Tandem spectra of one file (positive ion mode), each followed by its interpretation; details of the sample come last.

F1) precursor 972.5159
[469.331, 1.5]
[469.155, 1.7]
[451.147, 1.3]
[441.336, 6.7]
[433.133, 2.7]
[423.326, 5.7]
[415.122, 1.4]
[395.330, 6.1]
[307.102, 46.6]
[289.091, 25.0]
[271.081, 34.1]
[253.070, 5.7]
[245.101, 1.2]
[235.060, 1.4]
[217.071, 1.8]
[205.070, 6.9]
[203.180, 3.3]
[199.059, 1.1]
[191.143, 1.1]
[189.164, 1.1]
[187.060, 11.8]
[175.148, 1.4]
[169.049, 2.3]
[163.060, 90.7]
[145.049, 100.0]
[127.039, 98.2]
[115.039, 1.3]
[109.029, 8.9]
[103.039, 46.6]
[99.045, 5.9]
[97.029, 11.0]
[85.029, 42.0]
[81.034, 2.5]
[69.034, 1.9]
Likely formula C48H74O19 ([M+NH4]+, ion C48H78NO19+). Retention time: 369 s.
Peak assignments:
  85.029 C4H5O2+
  97.029 C5H5O2+
  99.045 C5H7O2+
  103.039 C4H7O3+
  109.029 C6H5O2+
  145.049 C6H9O4+
  163.060 C6H11O5+
  187.060 C8H11O5+
  205.070 C8H13O6+
  253.070 C12H13O6+
  271.081 C12H15O7+
  289.091 C12H17O8+
  307.102 C12H19O9+
  395.330 C28H43O+
  423.326 C29H43O2+
  441.336 C29H45O3+

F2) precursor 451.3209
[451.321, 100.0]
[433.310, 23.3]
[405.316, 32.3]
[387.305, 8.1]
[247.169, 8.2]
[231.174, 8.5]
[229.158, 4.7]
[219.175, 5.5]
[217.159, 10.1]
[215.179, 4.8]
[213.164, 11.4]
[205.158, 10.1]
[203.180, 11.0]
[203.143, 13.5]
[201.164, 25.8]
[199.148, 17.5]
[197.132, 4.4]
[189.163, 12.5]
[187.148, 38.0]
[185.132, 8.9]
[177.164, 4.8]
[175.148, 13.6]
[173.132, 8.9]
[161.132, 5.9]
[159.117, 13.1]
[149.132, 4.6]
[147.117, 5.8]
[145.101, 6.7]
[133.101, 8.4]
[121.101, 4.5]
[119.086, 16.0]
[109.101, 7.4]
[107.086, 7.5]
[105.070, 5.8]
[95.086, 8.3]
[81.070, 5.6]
[M+H]+ of C30H42O3. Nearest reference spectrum Dysolenticin B, CC(C)=CC1C=C(C2CCC3(C)C4=CCC5C(C)(C)C(=O)CCC5(C)C4CCC23C)C(=O)O1; the fit is partial, so an isomer is as likely. (Lipids and lipid-like molecules / Prenol lipids). Retention time: 373 s.
Peak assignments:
  107.086 C8H11+
  119.086 C9H11+
  121.101 C9H13+
  133.101 C10H13+
  145.101 C11H13+
  147.117 C11H15+
  149.132 C11H17+
  159.117 C12H15+
  161.132 C12H17+
  173.132 C13H17+
  175.148 C13H19+
  177.164 C13H21+
  185.132 C14H17+
  187.148 C14H19+
  189.163 C14H21+
  197.132 C15H17+
  199.148 C15H19+
  201.164 C15H21+
  203.180 C15H23+
  213.164 C16H21+
  215.179 C16H23+
  217.159 C15H21O+
  229.158 C16H21O+
  231.174 C16H23O+
  387.305 C29H39+ (CH2O2 + H2O lost)
  405.316 C29H41O+ (CH2O2 lost)
  433.310 C30H41O2+ (H2O lost)
  451.321 C30H43O3+ precursor

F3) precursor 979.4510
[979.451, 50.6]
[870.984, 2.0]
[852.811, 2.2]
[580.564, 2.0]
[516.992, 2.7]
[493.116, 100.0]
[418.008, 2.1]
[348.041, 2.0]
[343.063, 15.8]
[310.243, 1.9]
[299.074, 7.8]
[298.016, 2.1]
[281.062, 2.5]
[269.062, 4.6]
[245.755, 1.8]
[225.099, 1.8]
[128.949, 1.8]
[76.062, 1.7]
Likely formula C47H72O20 ([M+Na]+, ion C47H72NaO20+). Class: Prenol lipids. Retention time: 373 s.
Chance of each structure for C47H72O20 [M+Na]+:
  CC1(C)CCC2(C(=O)O)C(O)CC3(C)C(=CCC4C5(C)CCC(OC6OC(C(=O)O)C(O)C(OC7OCC(O)C(O)C7O)C6OC6OC(CO)C(O)C(O)C6O)C(C)(C=O)C5CCC43C)C2C1, p=0.48
  CC1CC(OC2OC(C(=O)O)C(O)C(OC3OCC(O)C(O)C3O)C2OC2OC(CO)C(O)C(O)C2O)C(C=O)C2CCC3(C)C(CC=C4C5CC(C)(C)CCC5(C(=O)O)C(O)CC43C)C12C, p=0.07
  CC1(C)CCC2(C(=O)O)C(O)CC3(C)C(=CCC4C5(C)CCC(OC6OC(OC=O)C(O)C(OC7OCC(O)C(O)C7O)C6OC6OC(CO)C(O)C(O)C6O)C(C)(C=O)C5CCC43C)C2C1, p=0.05
  something else, p=0.40
Peak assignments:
  269.062 C10H14NaO7+
  299.074 C11H16NaO8+
  343.063 C12H16NaO10+
  493.116 C17H26NaO15+
  979.451 C47H72NaO20+ precursor

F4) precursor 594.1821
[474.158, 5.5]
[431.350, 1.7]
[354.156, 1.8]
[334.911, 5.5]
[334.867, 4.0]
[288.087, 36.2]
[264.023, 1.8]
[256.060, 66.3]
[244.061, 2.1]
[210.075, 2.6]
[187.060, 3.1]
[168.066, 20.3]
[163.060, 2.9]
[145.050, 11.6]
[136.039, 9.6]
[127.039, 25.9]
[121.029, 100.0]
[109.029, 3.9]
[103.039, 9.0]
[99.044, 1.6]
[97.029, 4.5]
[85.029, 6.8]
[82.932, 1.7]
The ion is C27H32NO14+. Retention time: 364 s.
Peak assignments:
  85.029 C4H5O2+
  97.029 C5H5O2+
  103.039 C4H7O3+
  121.029 C7H5O2+
  136.039 C7H6NO2+
  145.050 C6H9O4+
  168.066 C8H10NO3+
  256.060 C14H10NO4+
  288.087 C15H14NO5+

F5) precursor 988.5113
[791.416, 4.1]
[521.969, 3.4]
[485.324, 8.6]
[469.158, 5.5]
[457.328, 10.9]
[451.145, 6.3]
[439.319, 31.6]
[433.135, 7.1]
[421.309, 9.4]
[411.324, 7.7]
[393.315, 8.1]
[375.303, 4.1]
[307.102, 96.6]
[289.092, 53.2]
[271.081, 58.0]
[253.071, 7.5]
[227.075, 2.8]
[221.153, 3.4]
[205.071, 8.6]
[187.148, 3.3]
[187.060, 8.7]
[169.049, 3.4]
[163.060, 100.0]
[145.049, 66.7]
Likely formula C48H74O20 ([M+NH4]+, ion C48H78NO20+). Retention time: 352 s.
Chance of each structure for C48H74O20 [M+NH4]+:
  C=C(C(=O)O)C1CCC2(C)C(CC=C3C4CC(C)(C)CCC4(C(=O)OC4OC(COC5OC(COC(=O)CC(C)(O)CC(=O)O)C(O)C(O)C5O)C(O)C(O)C4O)C(O)CC32C)C1(C)CCCO, p=0.19
  CC1(C)CCC2(C(=O)OC3OC(COC4OC(COC(=O)CC(C)(O)CC(=O)O)C(O)C(O)C4O)C(O)C(O)C3O)C(O)CC3(C)C(=CCC4C5(C)CCC(O)C(C)(C(=O)O)C5CCC43C)C2C1 (in silico), p=0.03
  something else, p=0.78
Peak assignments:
  145.049 C6H9O4+
  163.060 C6H11O5+
  187.060 C8H11O5+
  205.071 C8H13O6+
  253.071 C12H13O6+
  271.081 C12H15O7+
  289.092 C12H17O8+
  307.102 C12H19O9+
  393.315 C28H41O+
  433.135 C18H25O12+
  439.319 C29H43O3+
  451.145 C18H27O13+

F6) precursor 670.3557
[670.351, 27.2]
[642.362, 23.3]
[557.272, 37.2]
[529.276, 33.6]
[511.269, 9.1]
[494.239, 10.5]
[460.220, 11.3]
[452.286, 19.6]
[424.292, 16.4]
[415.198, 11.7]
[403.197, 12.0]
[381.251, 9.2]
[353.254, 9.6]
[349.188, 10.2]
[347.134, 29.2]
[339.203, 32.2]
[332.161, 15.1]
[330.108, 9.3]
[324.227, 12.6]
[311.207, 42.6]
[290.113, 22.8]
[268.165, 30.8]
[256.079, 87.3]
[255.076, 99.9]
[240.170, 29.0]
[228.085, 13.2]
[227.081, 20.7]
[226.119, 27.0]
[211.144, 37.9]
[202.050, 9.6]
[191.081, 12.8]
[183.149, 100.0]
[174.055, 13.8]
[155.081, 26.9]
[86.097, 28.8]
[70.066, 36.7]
Likely formula C33H47N7O8 ([M+H]+, ion C33H48N7O8+). Class: Carboxylic acids and derivatives. Retention time: 367 s.
Peak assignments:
  70.066 C4H8N+
  86.097 C5H12N+
  155.081 C7H11N2O2+
  174.055 C10H8NO2+
  183.149 C10H19N2O+
  191.081 C10H11N2O2+
  202.050 C11H8NO3+
  211.144 C11H19N2O2+
  226.119 C10H16N3O3+
  227.081 C13H11N2O2+
  240.170 C12H22N3O2+
  255.076 C14H11N2O3+
  256.079 C7H10N7O4+
  268.165 C13H22N3O3+
  290.113 C14H16N3O4+
  324.227 C15H28N6O2+•
  330.108 C16H16N3O5+
  332.161 C17H22N3O4+
  339.203 C16H27N4O4+
  347.134 C16H19N4O5+
  349.188 C17H25N4O4+
  403.197 C20H27N4O5+
  415.198 C21H27N4O5+
  424.292 C21H38N5O4+
  452.286 C22H38N5O5+
  460.220 C22H30N5O6+
  494.239 C26H32N5O5+
  529.276 C26H37N6O6+
  557.272 C27H37N6O7+
  642.362 C32H48N7O7+ (CO lost)
  670.351 C33H48N7O8+ precursor

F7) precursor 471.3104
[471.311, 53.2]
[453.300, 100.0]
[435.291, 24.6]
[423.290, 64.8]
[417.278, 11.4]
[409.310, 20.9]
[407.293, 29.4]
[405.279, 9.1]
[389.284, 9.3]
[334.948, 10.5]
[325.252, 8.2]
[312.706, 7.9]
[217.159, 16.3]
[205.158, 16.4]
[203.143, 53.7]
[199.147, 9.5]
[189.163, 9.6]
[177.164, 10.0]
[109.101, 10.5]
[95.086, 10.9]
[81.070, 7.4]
The ion is C29H43O5+. Retention time: 438 s.
Peak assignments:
  81.070 C6H9+
  95.086 C7H11+
  109.101 C8H13+
  177.164 C13H21+
  189.163 C14H21+
  203.143 C14H19O+
  205.158 C14H21O+
  217.159 C15H21O+
  325.252 C23H33O+
  389.284 C28H37O+ (CH6O4 lost)
  405.279 C28H37O2+ (CH6O3 lost)
  409.310 C28H41O2+ (CH2O3 lost)
  417.278 C29H37O2+ (3 H2O lost)
  423.290 C28H39O3+ (CH4O2 lost)
  453.300 C29H41O4+ (H2O lost)
  471.311 C29H43O5+ precursor

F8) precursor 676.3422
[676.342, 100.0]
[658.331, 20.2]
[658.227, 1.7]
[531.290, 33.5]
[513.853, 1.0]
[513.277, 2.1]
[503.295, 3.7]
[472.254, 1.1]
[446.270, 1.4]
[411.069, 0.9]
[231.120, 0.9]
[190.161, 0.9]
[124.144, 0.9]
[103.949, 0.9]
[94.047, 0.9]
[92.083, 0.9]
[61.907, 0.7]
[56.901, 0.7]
Formula C33H44F3N7O5 ([M+H]+), rings plus double bonds: 14. No structure assigned. Retention time: 367 s.
Peak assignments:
  658.331 C33H43F3N7O4+ (H2O lost)
  676.342 C33H45F3N7O5+ precursor

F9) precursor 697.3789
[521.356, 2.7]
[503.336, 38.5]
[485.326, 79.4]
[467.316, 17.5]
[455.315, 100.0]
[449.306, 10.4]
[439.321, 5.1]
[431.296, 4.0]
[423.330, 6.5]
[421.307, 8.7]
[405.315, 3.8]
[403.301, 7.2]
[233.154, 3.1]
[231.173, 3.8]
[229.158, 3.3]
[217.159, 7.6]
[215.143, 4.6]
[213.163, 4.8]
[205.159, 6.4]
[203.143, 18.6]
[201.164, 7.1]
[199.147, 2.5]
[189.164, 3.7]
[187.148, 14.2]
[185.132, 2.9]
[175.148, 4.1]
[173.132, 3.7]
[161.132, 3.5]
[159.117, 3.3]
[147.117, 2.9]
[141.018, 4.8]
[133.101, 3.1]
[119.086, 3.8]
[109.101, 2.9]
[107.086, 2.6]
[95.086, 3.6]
Likely formula C36H56O13 ([M+H]+, ion C36H57O13+). Class: Steroids and steroid derivatives. Retention time: 356 s.
Peak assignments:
  141.018 C6H5O4+
  175.148 C13H19+
  187.148 C14H19+
  201.164 C15H21+
  203.143 C14H19O+
  205.159 C14H21O+
  213.163 C16H21+
  215.143 C15H19O+
  217.159 C15H21O+
  439.321 C29H43O3+
  455.315 C29H43O4+
  467.316 C30H43O4+
  485.326 C30H45O5+
  503.336 C30H47O6+

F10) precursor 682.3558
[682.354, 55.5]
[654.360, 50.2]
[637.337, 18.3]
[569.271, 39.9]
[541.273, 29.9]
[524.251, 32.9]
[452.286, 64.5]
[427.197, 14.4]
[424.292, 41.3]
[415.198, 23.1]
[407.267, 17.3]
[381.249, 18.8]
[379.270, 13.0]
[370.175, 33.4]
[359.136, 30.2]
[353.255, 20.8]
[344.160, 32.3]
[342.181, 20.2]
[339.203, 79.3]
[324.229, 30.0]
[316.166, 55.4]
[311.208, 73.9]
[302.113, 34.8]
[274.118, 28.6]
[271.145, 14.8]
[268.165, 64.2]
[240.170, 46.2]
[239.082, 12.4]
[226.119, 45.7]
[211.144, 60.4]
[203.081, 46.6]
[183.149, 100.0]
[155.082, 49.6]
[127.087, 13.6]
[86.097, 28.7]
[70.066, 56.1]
Likely formula C34H47N7O8 ([M+H]+, ion C34H48N7O8+). Class: Carboxylic acids and derivatives. Retention time: 381 s.
Peak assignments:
  70.066 C4H8N+
  86.097 C5H12N+
  127.087 C6H11N2O+
  155.082 C7H11N2O2+
  183.149 C10H19N2O+
  203.081 C11H11N2O2+
  211.144 C11H19N2O2+
  226.119 C10H16N3O3+
  239.082 C14H11N2O2+
  240.170 C12H22N3O2+
  268.165 C13H22N3O3+
  274.118 C14H16N3O3+
  302.113 C15H16N3O4+
  311.208 C15H27N4O3+
  316.166 C17H22N3O3+
  324.229 C17H30N3O3+
  339.203 C16H27N4O4+
  342.181 C19H24N3O3+
  353.255 C18H33N4O3+
  359.136 C17H19N4O5+
  370.175 C20H24N3O4+
  379.270 C20H35N4O3+
  415.198 C21H27N4O5+
  424.292 C21H38N5O4+
  427.197 C22H27N4O5+
  452.286 C22H38N5O5+
  524.251 C27H34N5O6+
  569.271 C28H37N6O7+
  654.360 C33H48N7O7+ (CO lost)
  682.354 C34H48N7O8+ precursor

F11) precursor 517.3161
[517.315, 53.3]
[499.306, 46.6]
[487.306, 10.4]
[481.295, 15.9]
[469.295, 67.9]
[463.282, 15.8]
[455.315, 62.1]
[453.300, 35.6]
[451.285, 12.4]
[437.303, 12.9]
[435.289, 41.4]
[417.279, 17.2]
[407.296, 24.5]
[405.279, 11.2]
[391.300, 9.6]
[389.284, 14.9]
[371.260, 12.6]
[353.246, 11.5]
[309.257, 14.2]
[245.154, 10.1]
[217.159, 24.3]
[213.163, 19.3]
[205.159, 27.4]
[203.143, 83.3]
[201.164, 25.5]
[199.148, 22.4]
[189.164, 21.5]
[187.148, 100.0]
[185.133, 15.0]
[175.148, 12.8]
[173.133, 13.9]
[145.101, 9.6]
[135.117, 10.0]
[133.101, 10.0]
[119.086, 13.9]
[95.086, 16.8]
The ion is C30H45O7+. Retention time: 362 s.
Peak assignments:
  95.086 C7H11+
  119.086 C9H11+
  133.101 C10H13+
  135.117 C10H15+
  145.101 C11H13+
  173.133 C13H17+
  175.148 C13H19+
  185.133 C14H17+
  187.148 C14H19+
  189.164 C14H21+
  199.148 C15H19+
  201.164 C15H21+
  203.143 C14H19O+
  205.159 C14H21O+
  213.163 C16H21+
  217.159 C15H21O+
  245.154 C16H21O2+
  353.246 C24H33O2+
  389.284 C28H37O+
  391.300 C28H39O+
  405.279 C28H37O2+
  407.296 C28H39O2+
  417.279 C29H37O2+
  435.289 C29H39O3+ (CH6O4 lost)
  451.285 C29H39O4+ (CH6O3 lost)
  453.300 C29H41O4+ (CH2O2 + H2O lost)
  455.315 C29H43O4+ (CH2O3 lost)
  469.295 C29H41O5+ (CH4O2 lost)
  481.295 C30H41O5+ (2 H2O lost)
  487.306 C29H43O6+ (CH2O lost)
  499.306 C30H43O6+ (H2O lost)
  517.315 C30H45O7+ precursor

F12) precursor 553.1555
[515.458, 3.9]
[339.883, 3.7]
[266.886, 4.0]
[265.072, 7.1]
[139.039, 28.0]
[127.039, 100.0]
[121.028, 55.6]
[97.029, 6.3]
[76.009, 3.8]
Likely formula C25H28O14 ([M+H]+, ion C25H29O14+). Retention time: 359 s.
Peak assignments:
  97.029 C5H5O2+
  121.028 C7H5O2+
  139.039 C7H7O3+
  265.072 C13H13O6+

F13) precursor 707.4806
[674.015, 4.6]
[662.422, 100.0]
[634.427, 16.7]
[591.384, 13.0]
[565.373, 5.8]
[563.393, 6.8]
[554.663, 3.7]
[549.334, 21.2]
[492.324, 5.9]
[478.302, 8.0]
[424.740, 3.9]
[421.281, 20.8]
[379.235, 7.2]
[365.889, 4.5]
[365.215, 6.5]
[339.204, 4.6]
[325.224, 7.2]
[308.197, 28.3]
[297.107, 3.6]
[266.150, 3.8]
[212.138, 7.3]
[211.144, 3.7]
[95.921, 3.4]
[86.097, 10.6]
Unassigned. Retention time: 388 s.

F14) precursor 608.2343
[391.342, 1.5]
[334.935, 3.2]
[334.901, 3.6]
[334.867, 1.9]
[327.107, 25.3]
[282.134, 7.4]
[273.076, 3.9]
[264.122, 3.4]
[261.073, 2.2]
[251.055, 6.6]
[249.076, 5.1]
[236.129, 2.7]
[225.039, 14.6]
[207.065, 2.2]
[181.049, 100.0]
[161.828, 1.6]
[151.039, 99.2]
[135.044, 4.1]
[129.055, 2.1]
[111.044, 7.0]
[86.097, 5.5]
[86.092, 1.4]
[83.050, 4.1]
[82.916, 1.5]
The ion is C29H38NO13+. Retention time: 367 s.
Peak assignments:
  83.050 C5H7O+
  86.097 C5H12N+
  111.044 C6H7O2+
  135.044 C8H7O2+
  151.039 C8H7O3+
  181.049 C9H9O4+
  225.039 C10H9O6+
  249.076 C13H13O5+
  251.055 C12H11O6+
  282.134 C14H20NO5+
  327.107 C15H19O8+

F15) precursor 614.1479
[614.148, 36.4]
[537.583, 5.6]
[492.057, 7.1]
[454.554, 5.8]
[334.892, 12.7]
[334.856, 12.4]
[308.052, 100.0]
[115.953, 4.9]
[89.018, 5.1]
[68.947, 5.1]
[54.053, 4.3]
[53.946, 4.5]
The ion is C27H29NNaO14+. Another ion of the same compound would help confirm this. Retention time: 362 s.
Peak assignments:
  308.052 C15H11NNaO5+
  614.148 C27H29NNaO14+ precursor

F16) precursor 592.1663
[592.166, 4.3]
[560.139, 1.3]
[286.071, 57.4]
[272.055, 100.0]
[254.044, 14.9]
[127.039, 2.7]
The ion is C27H30NO14+. Retention time: 359 s.
Peak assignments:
  254.044 C14H8NO4+
  272.055 C14H10NO5+
  286.071 C15H12NO5+
  592.166 C27H30NO14+ precursor

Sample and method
Organism or sample type: Saponaria officinalis
MS platform: Orbitrap Fusion
This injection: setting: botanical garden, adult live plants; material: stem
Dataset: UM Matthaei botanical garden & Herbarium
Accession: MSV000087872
